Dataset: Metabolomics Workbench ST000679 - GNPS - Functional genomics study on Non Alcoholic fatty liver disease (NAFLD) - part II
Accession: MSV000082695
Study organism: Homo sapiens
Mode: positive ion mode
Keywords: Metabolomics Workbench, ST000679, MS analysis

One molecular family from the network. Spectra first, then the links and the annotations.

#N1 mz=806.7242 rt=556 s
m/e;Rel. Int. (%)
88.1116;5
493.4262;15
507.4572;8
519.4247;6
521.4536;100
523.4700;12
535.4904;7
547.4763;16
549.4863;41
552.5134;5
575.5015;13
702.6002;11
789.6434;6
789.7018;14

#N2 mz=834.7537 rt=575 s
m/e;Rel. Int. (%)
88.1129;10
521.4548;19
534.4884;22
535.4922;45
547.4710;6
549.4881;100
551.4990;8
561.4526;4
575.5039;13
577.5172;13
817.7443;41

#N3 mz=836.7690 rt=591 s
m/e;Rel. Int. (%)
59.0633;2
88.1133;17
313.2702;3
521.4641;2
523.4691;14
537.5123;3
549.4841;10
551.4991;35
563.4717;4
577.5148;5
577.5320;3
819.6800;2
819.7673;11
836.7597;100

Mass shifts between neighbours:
N2 vs N1: delta m/z 28.0295, +C2H4
N3 vs N2: delta m/z 2.0154, +H2

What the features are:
N1: [M+NH4]+ of TG 47:2, C50H92O6 (rule-based lipid annotation).
N2: Tentative composition C52H100NO6+. Another ion of the same compound would help confirm this.
N3: Formula only (level 4): ion C52H102NO6+; adduct uncertain.
